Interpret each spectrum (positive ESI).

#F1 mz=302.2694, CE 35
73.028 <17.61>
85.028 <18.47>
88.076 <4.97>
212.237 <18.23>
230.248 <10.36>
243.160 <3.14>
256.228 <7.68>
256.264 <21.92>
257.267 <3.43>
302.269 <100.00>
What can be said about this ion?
Composition C17H36NO3+; not identified further. Estimated probability 0.93. tR 8.0 min.
Assigned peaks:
73.028 = C3H5O2+
85.028 = C4H5O2+
88.076 = C4H10NO+
212.237 = C14H30N+
230.248 = C14H32NO+
256.228 = C15H30NO2+
256.264 = C16H34NO+
302.269 = precursor

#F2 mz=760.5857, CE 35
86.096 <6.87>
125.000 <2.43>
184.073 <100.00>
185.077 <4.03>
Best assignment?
Likely formula C42H82NO8P ([M+H]+, ion C42H83NO8P+). Likely class: Glycerophospholipids. Estimated probability 0.94. tR 8.0 min.
Assigned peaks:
86.096 = C5H12N+
184.073 = C5H15NO4P+

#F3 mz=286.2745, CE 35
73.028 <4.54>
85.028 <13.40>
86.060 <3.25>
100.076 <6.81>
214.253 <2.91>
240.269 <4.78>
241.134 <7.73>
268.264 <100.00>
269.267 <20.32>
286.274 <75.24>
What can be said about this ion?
Likely formula C17H35NO2 ([M+H]+, ion C17H36NO2+). Estimated probability 0.82. tR 8.0 min.
Assigned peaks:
73.028 = C3H5O2+
85.028 = C4H5O2+
100.076 = C5H10NO+
240.269 = C16H34N+
268.264 = C17H34NO+
286.274 = precursor

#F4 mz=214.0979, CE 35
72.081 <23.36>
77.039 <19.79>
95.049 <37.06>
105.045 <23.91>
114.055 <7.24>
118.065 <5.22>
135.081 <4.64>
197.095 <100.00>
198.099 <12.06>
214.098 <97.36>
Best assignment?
Likely formula C12H11N3O ([M+H]+, ion C12H12N3O+). Estimated probability 0.99. tR 8.0 min.
Assigned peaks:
77.039 = C6H5+
95.049 = C6H7O+
105.045 = C6H5N2+
118.065 = C8H8N+
197.095 = C12H11N3+•
214.098 = precursor
Structure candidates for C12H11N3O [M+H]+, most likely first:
0.16 ONc1ccc(N=Nc2ccccc2)cc1 (in silico)
0.09 (4-aminophenyl)imino-oxido-phenylazanium, Nc1ccc(N=[N+]([O-])c2ccccc2)cc1
0.04 (4-aminophenyl)-oxido-phenyliminoazanium, Nc1ccc([N+]([O-])=Nc2ccccc2)cc1
0.71 other

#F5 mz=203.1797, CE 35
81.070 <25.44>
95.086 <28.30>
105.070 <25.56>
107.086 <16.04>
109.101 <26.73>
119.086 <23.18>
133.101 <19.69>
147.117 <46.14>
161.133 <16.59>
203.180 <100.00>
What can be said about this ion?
Composition C15H23+; not identified further. Estimated probability 1.00. tR 8.0 min.
Assigned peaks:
81.070 = C6H9+
95.086 = C7H11+
105.070 = C8H9+
107.086 = C8H11+
109.101 = C8H13+
119.086 = C9H11+
133.101 = C10H13+
147.117 = C11H15+
161.133 = C12H17+
203.180 = precursor

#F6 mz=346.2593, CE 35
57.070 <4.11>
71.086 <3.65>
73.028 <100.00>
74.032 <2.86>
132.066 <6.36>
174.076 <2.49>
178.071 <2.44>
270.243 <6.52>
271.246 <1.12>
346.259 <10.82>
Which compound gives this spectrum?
Composition C18H36NO5+; not identified further. Estimated probability 0.98. tR 8.0 min.
Assigned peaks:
57.070 = C4H9+
73.028 = C3H5O2+
132.066 = C5H10NO3+
270.243 = C16H32NO2+
346.259 = precursor

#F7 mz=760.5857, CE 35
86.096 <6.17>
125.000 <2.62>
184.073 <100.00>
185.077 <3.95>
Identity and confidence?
Likely formula C42H82NO8P ([M+H]+, ion C42H83NO8P+). Likely class: Glycerophospholipids. Estimated probability 0.94. tR 8.0 min.
Assigned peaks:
86.096 = C5H12N+
184.073 = C5H15NO4P+

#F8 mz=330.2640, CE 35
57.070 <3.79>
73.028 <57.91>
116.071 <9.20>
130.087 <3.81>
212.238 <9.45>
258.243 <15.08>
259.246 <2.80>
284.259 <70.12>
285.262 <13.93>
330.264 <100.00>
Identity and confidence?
Composition C18H36NO4+; not identified further. Likely class: Carboxylic acids and derivatives. Estimated probability 0.96. tR 8.0 min.
Assigned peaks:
57.070 = C4H9+
73.028 = C3H5O2+
116.071 = C5H10NO2+
130.087 = C6H12NO2+
212.238 = C14H30N+
258.243 = C15H32NO2+
284.259 = C17H34NO2+
330.264 = precursor

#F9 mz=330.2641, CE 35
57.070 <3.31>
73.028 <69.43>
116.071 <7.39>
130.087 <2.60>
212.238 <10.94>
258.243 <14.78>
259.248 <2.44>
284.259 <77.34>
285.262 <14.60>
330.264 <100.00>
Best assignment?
Composition C18H36NO4+; not identified further. Likely class: Carboxylic acids and derivatives. Estimated probability 0.96. tR 8.0 min.
Assigned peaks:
57.070 = C4H9+
73.028 = C3H5O2+
116.071 = C5H10NO2+
212.238 = C14H30N+
258.243 = C15H32NO2+
284.259 = C17H34NO2+
330.264 = precursor

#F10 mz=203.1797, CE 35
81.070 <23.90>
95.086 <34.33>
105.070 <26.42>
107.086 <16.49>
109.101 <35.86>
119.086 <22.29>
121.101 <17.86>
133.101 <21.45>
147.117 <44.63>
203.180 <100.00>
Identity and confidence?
Composition C15H23+; not identified further. Estimated probability 1.00. tR 7.9 min.
Assigned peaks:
81.070 = C6H9+
95.086 = C7H11+
105.070 = C8H9+
107.086 = C8H11+
109.101 = C8H13+
119.086 = C9H11+
121.101 = C9H13+
133.101 = C10H13+
147.117 = C11H15+
203.180 = precursor

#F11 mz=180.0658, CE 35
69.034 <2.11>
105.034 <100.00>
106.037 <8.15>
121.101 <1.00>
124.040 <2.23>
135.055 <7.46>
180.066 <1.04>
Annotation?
Composition C9H10NO3+; not identified further. Likely class: Benzene and substituted derivatives. Estimated probability 1.00. tR 8.0 min.
Assigned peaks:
105.034 = C7H5O+
180.066 = precursor

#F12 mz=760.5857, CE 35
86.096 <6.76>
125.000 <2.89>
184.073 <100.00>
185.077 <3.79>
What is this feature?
Likely formula C42H82NO8P ([M+H]+, ion C42H83NO8P+). Likely class: Glycerophospholipids. Estimated probability 0.94. tR 8.0 min.
Assigned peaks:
86.096 = C5H12N+
184.073 = C5H15NO4P+

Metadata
Mass spectrometer: Thermo Orbitrap Exploris 480
Study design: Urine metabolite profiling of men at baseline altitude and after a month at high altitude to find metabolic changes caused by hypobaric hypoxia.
Run details: run type: pooled QC; material: Urine; sample source: Solvent Mixture
Study: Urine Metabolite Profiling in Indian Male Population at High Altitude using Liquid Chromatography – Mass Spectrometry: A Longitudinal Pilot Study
